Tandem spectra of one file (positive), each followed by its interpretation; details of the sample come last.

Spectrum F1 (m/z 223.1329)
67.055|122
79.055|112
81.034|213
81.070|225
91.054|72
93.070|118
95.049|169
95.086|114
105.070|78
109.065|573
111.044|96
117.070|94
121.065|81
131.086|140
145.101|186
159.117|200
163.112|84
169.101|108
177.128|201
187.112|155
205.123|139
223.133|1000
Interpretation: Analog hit: Rupestonic acid | C=C(C(=O)O)C1CCC(C)C2CC(=O)C(C)=C2C1 | [M+H]+ | delta -26.0157 | -C2H2. So [M+H]+ of C13H18O3. Treat the relationship as a lead only. Eluted at 6.6 min.
Fragment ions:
- 67.055 C5H7+
- 79.055 C6H7+
- 81.070 C6H9+
- 91.054 C7H7+
- 93.070 C7H9+
- 95.049 C6H7O+
- 95.086 C7H11+
- 105.070 C8H9+
- 109.065 C7H9O+
- 117.070 C9H9+
- 121.065 C8H9O+
- 131.086 C10H11+ loss of C3H8O3
- 145.101 C11H13+ loss of C2H6O3
- 159.117 C12H15+ loss of CH2O2 + H2O
- 163.112 C11H15O+ loss of C2H4O2
- 169.101 C13H13+ loss of 3 H2O
- 177.128 C12H17O+ loss of CH2O2
- 187.112 C13H15O+ loss of 2 H2O
- 205.123 C13H17O2+ loss of H2O
- 223.133 C13H19O3+ precursor

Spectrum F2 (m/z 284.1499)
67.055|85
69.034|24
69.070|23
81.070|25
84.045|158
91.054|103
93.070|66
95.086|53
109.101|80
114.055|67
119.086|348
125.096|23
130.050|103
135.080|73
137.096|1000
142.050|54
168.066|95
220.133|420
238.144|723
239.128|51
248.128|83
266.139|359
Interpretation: Ion formula C14H22NO5+; adduct and structure open. Class: Carboxylic acids and derivatives. (p = 0.99). Eluted at 6.4 min.
Fragment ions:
- 67.055 C5H7+
- 84.045 C4H6NO+
- 91.054 C7H7+
- 93.070 C7H9+
- 95.086 C7H11+
- 109.101 C8H13+
- 114.055 C5H8NO2+
- 119.086 C9H11+
- 130.050 C5H8NO3+
- 135.080 C9H11O+
- 137.096 C9H13O+
- 142.050 C6H8NO3+
- 168.066 C8H10NO3+
- 220.133 C13H18NO2+ loss of CH2O2 + H2O
- 238.144 C13H20NO3+ loss of CH2O2
- 239.128 C13H19O4+ loss of CH3NO
- 248.128 C14H18NO3+ loss of 2 H2O
- 266.139 C14H20NO4+ loss of H2O

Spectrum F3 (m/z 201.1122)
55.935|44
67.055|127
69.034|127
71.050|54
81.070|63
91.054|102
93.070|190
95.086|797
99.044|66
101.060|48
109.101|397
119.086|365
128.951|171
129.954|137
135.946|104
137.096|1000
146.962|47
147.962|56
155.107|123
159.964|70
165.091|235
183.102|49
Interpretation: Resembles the [M+H]+ spectrum of Azelaic acid (O=C(O)CCCCCCCC(=O)O, m/z 189.1121); the precursor differs by +C. So [M+H]+ of C10H16O4. The formula is firmer than the structure. Eluted at 6.5 min.
Fragment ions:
- 67.055 C5H7+
- 69.034 C4H5O+
- 71.050 C4H7O+
- 81.070 C6H9+
- 91.054 C7H7+
- 93.070 C7H9+
- 95.086 C7H11+
- 99.044 C5H7O2+
- 109.101 C8H13+ loss of C2H4O4
- 119.086 C9H11+ loss of CH6O4
- 137.096 C9H13O+ loss of CH2O2 + H2O
- 155.107 C9H15O2+ loss of CH2O2
- 165.091 C10H13O2+ loss of 2 H2O
- 183.102 C10H15O3+ loss of H2O

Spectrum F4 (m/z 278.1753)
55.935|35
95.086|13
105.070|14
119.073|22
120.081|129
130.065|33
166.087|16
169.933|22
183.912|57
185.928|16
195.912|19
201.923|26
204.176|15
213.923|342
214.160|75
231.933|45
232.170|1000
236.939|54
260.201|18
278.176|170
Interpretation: C16H24NO3+; most likely C16H23NO3 as [M+H]+. No structure assigned. Class: Carboxylic acids and derivatives. (p = 0.99). Eluted at 6.2 min.
Fragment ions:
- 120.081 C8H10N+
- 214.160 C15H20N+ loss of CH2O2 + H2O
- 232.170 C15H22NO+ loss of CH2O2
- 278.176 C16H24NO3+ precursor

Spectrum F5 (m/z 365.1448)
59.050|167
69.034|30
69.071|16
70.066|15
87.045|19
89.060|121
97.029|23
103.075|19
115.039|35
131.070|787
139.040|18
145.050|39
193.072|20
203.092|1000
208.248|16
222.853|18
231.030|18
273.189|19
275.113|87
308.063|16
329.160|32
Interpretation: Best ion formula, uncertain: C15H25O10+. This ion alone may not settle the call. (p = 0.81). Eluted at 6.3 min.
Fragment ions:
- 59.050 C3H7O+
- 89.060 C4H9O2+
- 131.070 C6H11O3+
- 203.092 C9H15O5+
- 275.113 C12H19O7+ loss of C3H6O3

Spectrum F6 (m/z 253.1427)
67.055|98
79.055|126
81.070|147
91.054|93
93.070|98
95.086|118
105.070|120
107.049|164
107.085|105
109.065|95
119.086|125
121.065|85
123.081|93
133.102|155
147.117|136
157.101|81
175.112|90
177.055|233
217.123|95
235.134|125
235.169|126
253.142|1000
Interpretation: No annotation. Eluted at 6.5 min.

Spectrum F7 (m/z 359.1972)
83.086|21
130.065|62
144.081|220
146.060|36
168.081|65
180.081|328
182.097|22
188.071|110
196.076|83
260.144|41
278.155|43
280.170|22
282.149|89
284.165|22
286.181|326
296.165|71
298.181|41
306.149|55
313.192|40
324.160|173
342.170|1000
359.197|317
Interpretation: C20H27N2O4+; most likely C20H26N2O4 as [M+H]+. No structure assigned. (p = 0.87). Eluted at 6.4 min.
Candidates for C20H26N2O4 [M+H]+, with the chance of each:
- O=C(O)CCCCCCCC1NC(C(=O)O)Cc2c1[nH]c1ccccc21 (in silico) (0.17)
- something else (0.83)
Fragment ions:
- 130.065 C9H8N+
- 144.081 C10H10N+
- 168.081 C12H10N+
- 180.081 C13H10N+
- 188.071 C11H10NO2+
- 196.076 C13H10NO+
- 260.144 C19H18N+ loss of CH9NO4
- 278.155 C19H20NO+ loss of CH7NO3
- 282.149 C18H20NO2+ loss of C2H7NO2
- 286.181 C18H24NO2+ loss of C2H3NO2
- 296.165 C19H22NO2+ loss of CH5NO2
- 298.181 C19H24NO2+ loss of CH3NO2
- 306.149 C20H20NO2+ loss of 2 H2O + NH3
- 313.192 C19H25N2O2+ loss of CH2O2
- 324.160 C20H22NO3+ loss of H2O + NH3
- 342.170 C20H24NO4+ loss of NH3
- 359.197 C20H27N2O4+ precursor

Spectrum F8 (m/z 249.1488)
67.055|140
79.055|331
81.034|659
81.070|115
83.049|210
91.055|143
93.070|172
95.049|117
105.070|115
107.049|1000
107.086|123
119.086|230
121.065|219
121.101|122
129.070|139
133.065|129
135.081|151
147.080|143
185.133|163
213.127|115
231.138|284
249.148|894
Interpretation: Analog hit: 7-hydroxy-1,4a-dimethyl-9-oxo-7-propan-2-yl-2,3,4,4b,5,6,10,10a-octahydrophenanthrene-1-carboxylic acid | CC(C)C1(O)C=C2C(=O)CC3C(C)(C(=O)O)CCCC3(C)C2CC1 | [M+H-H2O]+ | delta -68.0626 | -C5H8. Ion formula C15H21O3+. Treat the relationship as a lead only. Eluted at 6.5 min.
Fragment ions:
- 79.055 C6H7+
- 81.034 C5H5O+
- 81.070 C6H9+
- 91.055 C7H7+
- 93.070 C7H9+
- 95.049 C6H7O+
- 105.070 C8H9+
- 107.049 C7H7O+
- 107.086 C8H11+
- 119.086 C9H11+
- 121.065 C8H9O+
- 129.070 C10H9+
- 133.065 C9H9O+
- 147.080 C10H11O+
- 185.133 C14H17+ loss of CH2O2 + H2O
- 213.127 C15H17O+ loss of 2 H2O
- 231.138 C15H19O2+ loss of H2O
- 249.148 C15H21O3+ precursor

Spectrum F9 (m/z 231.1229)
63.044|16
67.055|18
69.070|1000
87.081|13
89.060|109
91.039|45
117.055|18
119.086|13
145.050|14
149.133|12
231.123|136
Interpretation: Ion formula C11H19O5+; adduct and structure open. (p = 0.99). Eluted at 6.6 min.
Fragment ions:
- 69.070 C5H9+
- 89.060 C4H9O2+
- 91.039 C3H7O3+
- 231.123 C11H19O5+ precursor

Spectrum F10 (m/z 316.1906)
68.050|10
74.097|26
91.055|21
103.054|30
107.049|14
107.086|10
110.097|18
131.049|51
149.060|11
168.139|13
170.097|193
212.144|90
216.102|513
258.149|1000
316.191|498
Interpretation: Best ion formula, uncertain: C19H26NO3+. (p = 0.65). Eluted at 6.2 min.
Fragment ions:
- 131.049 C9H7O+
- 170.097 C12H12N+
- 212.144 C15H18N+
- 216.102 C13H14NO2+
- 258.149 C16H20NO2+ loss of C3H6O
- 316.191 C19H26NO3+ precursor

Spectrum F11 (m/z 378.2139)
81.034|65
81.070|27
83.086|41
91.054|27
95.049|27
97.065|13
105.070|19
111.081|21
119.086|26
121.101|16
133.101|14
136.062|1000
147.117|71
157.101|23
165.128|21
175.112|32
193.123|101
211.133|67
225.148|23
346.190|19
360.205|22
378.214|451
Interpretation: C18H28N5O4+; most likely C18H27N5O4 as [M+H]+. No structure assigned. (p = 0.97). Eluted at 6.2 min.
Fragment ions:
- 81.034 C5H5O+
- 83.086 C6H11+
- 136.062 C5H6N5+
- 147.117 C11H15+
- 193.123 C12H17O2+
- 211.133 C12H19O3+
- 378.214 C18H28N5O4+ precursor

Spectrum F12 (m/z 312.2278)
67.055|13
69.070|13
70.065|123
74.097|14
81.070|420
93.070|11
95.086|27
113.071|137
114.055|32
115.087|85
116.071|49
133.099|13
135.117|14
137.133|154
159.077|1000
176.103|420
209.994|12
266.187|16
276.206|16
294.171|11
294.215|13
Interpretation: C16H29N3O3, [M+H]+, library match (level 2). SMILES CC(C)=CCCC(C)=CCNC(CCCNC(N)=O)C(=O)O. Eluted at 6.3 min.
Fragment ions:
- 69.070 C5H9+ (piece *CC=C(C)C)
- 70.065 C4H8N+
- 81.070 C6H9+
- 95.086 C7H11+
- 113.071 C5H9N2O+
- 114.055 C5H8NO2+
- 115.087 C5H11N2O+
- 116.071 C5H10NO2+
- 137.133 C10H17+ (piece *CC=C(C)CCC=C(C)C)
- 159.077 C6H11N2O3+ (piece *C(CCCNC(N)=O)C(=O)O)
- 176.103 C6H14N3O3+ (piece *NC(CCCNC(N)=O)C(=O)O)

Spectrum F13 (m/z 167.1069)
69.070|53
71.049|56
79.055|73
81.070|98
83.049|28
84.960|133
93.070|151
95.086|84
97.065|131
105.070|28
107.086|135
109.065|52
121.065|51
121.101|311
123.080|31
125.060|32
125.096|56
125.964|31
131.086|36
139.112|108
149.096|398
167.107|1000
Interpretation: Ion formula C10H15O2+; adduct and structure open. (p = 1.00). Eluted at 6.6 min.
Fragment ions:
- 69.070 C5H9+ loss of C5H6O2
- 71.049 C4H7O+ loss of C6H8O
- 79.055 C6H7+ loss of C4H8O2
- 81.070 C6H9+ loss of C4H6O2
- 83.049 C5H7O+ loss of C5H8O
- 93.070 C7H9+ loss of C3H6O2
- 95.086 C7H11+ loss of C3H4O2
- 97.065 C6H9O+ loss of C4H6O
- 105.070 C8H9+ loss of C2H6O2
- 107.086 C8H11+ loss of C2H4O2
- 109.065 C7H9O+ loss of C3H6O
- 121.065 C8H9O+ loss of C2H6O
- 123.080 C8H11O+ loss of C2H4O
- 125.060 C7H9O2+ loss of C3H6
- 125.096 C8H13O+ loss of C2H2O
- 131.086 C10H11+ loss of 2 H2O
- 139.112 C9H15O+ loss of CO
- 149.096 C10H13O+ loss of H2O
- 167.107 C10H15O2+ precursor

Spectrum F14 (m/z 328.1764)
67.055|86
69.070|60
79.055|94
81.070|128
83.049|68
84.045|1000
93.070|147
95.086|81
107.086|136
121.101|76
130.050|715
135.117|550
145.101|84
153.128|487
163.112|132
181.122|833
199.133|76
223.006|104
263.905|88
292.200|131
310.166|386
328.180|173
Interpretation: Best ion formula, uncertain: C16H26NO6+. (p = 0.70). Eluted at 6.6 min.
Fragment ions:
- 67.055 C5H7+
- 69.070 C5H9+
- 79.055 C6H7+
- 81.070 C6H9+
- 83.049 C5H7O+
- 84.045 C4H6NO+
- 93.070 C7H9+
- 95.086 C7H11+
- 107.086 C8H11+
- 130.050 C5H8NO3+
- 145.101 C11H13+
- 153.128 C10H17O+
- 163.112 C11H15O+
- 181.122 C11H17O2+
- 199.133 C11H19O3+
- 310.166 C16H24NO5+ loss of H2O

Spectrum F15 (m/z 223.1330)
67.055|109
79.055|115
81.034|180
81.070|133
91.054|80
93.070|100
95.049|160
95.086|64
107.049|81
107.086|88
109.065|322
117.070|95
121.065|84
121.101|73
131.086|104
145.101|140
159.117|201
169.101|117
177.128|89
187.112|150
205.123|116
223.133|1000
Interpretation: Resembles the [M+H]+ spectrum of Rupestonic acid (C=C(C(=O)O)C1CCC(C)C2CC(=O)C(C)=C2C1, m/z 249.1485); the precursor differs by -C2H2. Likely C13H18O3, observed as [M+H]+. Treat the relationship as a lead only. Eluted at 6.2 min.
Fragment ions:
- 67.055 C5H7+
- 79.055 C6H7+
- 81.070 C6H9+
- 91.054 C7H7+
- 93.070 C7H9+
- 95.049 C6H7O+
- 95.086 C7H11+
- 107.086 C8H11+
- 109.065 C7H9O+
- 117.070 C9H9+
- 121.065 C8H9O+
- 131.086 C10H11+ loss of C3H8O3
- 145.101 C11H13+ loss of C2H6O3
- 159.117 C12H15+ loss of CH2O2 + H2O
- 169.101 C13H13+ loss of 3 H2O
- 177.128 C12H17O+ loss of CH2O2
- 187.112 C13H15O+ loss of 2 H2O
- 205.123 C13H17O2+ loss of H2O
- 223.133 C13H19O3+ precursor

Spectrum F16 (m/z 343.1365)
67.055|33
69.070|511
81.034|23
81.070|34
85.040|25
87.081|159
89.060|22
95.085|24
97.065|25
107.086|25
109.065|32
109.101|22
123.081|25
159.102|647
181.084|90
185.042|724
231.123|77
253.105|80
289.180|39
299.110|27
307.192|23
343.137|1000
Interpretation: C14H24NaO8+; most likely C14H24O8 as [M+Na]+. No structure assigned. (p = 0.95). Eluted at 6.5 min.
Fragment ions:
- 67.055 C5H7+
- 69.070 C5H9+
- 81.070 C6H9+
- 87.081 C5H11O+
- 109.065 C7H9O+
- 159.102 C8H15O3+
- 181.084 C8H14NaO3+
- 185.042 C6H10NaO5+
- 231.123 C11H19O5+
- 253.105 C11H18NaO5+ loss of C3H6O3
- 343.137 C14H24NaO8+ precursor

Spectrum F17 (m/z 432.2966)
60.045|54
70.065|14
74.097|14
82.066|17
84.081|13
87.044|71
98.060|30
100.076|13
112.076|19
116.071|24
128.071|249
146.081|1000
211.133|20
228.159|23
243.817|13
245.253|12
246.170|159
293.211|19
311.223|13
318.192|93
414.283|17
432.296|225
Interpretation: Best ion formula, uncertain: C22H42NO7+. (p = 0.76). Eluted at 6.4 min.
Fragment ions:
- 60.045 C2H6NO+
- 87.044 C4H7O2+
- 128.071 C6H10NO2+
- 146.081 C6H12NO3+
- 246.170 C12H24NO4+
- 318.192 C15H28NO6+
- 432.296 C22H42NO7+ precursor

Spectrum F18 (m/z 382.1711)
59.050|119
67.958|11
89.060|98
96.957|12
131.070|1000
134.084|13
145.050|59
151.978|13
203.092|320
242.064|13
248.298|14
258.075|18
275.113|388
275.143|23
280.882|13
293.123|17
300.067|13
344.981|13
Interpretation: C15H28NO10+; most likely C15H24O10 as [M+NH4]+. No structure assigned. Class: Carboxylic acids and derivatives. (p = 0.92). Eluted at 6.3 min.
Candidates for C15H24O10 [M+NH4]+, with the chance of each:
- CC(O)C(=O)OC(C)C(=O)OCCCOC(=O)C(C)OC(=O)C(C)O (0.35)
- CC(COC(=O)C(C)OC(=O)C(C)O)OC(=O)C(C)OC(=O)C(C)O (in silico) (0.09)
- something else (0.56)
Fragment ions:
- 59.050 C3H7O+
- 89.060 C4H9O2+
- 131.070 C6H11O3+
- 145.050 C6H9O4+
- 203.092 C9H15O5+
- 275.113 C12H19O7+

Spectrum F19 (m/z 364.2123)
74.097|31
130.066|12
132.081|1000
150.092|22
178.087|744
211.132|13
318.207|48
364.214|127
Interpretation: Best ion formula, uncertain: C20H30NO5+. (p = 0.63). Eluted at 6.2 min.
Fragment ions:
- 132.081 C9H10N+
- 178.087 C10H12NO2+
- 318.207 C19H28NO3+ loss of CH2O2
- 364.214 C20H30NO5+ precursor

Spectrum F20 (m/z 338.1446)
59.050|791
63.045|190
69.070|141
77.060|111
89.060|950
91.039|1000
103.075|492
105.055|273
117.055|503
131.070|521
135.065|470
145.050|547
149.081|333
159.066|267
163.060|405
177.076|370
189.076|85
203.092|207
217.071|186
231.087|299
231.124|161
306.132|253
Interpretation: Ion formula C13H24NO9+; adduct and structure open. (p = 0.98). Eluted at 6.4 min.
Fragment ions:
- 59.050 C3H7O+
- 63.045 C2H7O2+
- 69.070 C5H9+
- 77.060 C3H9O2+
- 89.060 C4H9O2+
- 91.039 C3H7O3+
- 103.075 C5H11O2+
- 105.055 C4H9O3+
- 117.055 C5H9O3+
- 131.070 C6H11O3+
- 135.065 C5H11O4+
- 145.050 C6H9O4+
- 149.081 C6H13O4+
- 159.066 C7H11O4+
- 163.060 C6H11O5+
- 177.076 C7H13O5+
- 189.076 C8H13O5+
- 203.092 C9H15O5+
- 217.071 C9H13O6+
- 231.087 C10H15O6+

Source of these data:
MS platform: Q Exactive
Method: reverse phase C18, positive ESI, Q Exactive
Material: Pickles
Extract: methanol-water 1:1
Study: Burger ingredients common human diet
Accession: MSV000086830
